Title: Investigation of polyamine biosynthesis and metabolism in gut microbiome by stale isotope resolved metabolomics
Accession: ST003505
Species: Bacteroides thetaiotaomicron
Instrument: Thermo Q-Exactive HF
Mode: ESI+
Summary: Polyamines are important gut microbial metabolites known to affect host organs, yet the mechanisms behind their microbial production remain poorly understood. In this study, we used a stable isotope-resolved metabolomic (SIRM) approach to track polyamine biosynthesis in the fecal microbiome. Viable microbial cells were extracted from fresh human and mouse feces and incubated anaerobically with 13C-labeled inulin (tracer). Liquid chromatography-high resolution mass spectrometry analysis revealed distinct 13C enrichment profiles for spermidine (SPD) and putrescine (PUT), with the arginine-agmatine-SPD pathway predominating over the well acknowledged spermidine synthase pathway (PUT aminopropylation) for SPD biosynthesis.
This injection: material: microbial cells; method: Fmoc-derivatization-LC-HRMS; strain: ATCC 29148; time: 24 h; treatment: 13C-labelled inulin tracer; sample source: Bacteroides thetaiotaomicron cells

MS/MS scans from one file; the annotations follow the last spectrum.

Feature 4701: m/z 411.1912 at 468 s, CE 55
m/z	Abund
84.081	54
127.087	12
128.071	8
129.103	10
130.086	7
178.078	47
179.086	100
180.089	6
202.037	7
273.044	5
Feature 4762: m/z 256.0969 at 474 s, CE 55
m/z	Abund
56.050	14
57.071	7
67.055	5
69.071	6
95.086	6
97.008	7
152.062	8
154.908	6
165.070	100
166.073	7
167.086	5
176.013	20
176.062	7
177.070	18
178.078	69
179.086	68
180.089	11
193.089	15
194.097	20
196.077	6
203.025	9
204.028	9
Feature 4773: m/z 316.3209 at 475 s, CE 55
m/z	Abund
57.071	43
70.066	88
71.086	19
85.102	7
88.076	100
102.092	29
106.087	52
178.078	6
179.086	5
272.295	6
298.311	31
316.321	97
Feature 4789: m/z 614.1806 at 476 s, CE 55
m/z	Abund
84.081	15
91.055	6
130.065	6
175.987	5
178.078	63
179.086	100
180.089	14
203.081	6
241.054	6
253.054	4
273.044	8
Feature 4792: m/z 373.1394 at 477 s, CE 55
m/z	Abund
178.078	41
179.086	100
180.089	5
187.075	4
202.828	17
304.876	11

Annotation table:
4701 (411.1912): Likely formula C23H26N2O5 ([M+H]+, ion C23H27N2O5+).
Ranked candidates for C23H26N2O5 [M+H]+: CC(=O)NCCCCC(NC(=O)OCC1c2ccccc2-c2ccccc21)C(=O)O, p=0.26; CC(=O)NC(CCCCNC(=O)OCC1c2ccccc2-c2ccccc21)C(=O)O (in silico), p=0.09; other, p=0.65
Assigned peaks: 84.081 = C5H10N+; 127.087 = C6H11N2O+; 128.071 = C6H10NO2+; 129.103 = C6H13N2O+; 130.086 = C6H12NO2+; 178.078 = C14H10+•; 179.086 = C14H11+
4762 (256.0969): Likely formula C15H13NO3 ([M+H]+, ion C15H14NO3+).
Assigned peaks: 56.050 = C3H6N+; 67.055 = C5H7+; 69.071 = C5H9+; 165.070 = C13H9+ (loss of C2H5NO3); 167.086 = C13H11+ (loss of C2H3NO3); 177.070 = C14H9+ (loss of CH5NO3); 178.078 = C14H10+•; 179.086 = C14H11+ (loss of CH3NO3); 193.089 = C14H11N+•; 194.097 = C14H12N+ (loss of CH2O3); 196.077 = C13H10NO+ (loss of C2H4O2)
4773 (316.3209): The ion is C19H42NO2+.
Assigned peaks: 57.071 = C4H9+; 71.086 = C5H11+; 85.102 = C6H13+; 298.311 = C19H40NO+ (loss of H2O); 316.321 = C19H42NO2+ precursor
4789 (614.1806): C30H25FN7O7+ fits the precursor and fragments; [M+H]+ of C30H24FN7O7. Structure not assigned.
Assigned peaks: 84.081 = C5H10N+; 130.065 = C9H8N+; 178.078 = C9H9FN3+; 179.086 = C14H11+; 203.081 = C11H11N2O2+
4792 (373.1394): Likely formula C19H17NO6 ([M+NH4]+, ion C19H21N2O6+). Likely class: Fluorenes.
Ranked candidates for C19H17NO6 [M+NH4]+: O=C(O)CCC(=O)NOC(=O)OCC1c2ccccc2-c2ccccc21, p=0.17; O=C(O)CCC(=O)ONC(=O)OCC1c2ccccc2-c2ccccc21 (in silico), p=0.06; O=C(O)CCC(=O)NOC(=O)OCc1cccc2c1Cc1ccccc1-2, p=0.03; other, p=0.74
Assigned peaks: 178.078 = C14H10+•; 179.086 = C14H11+
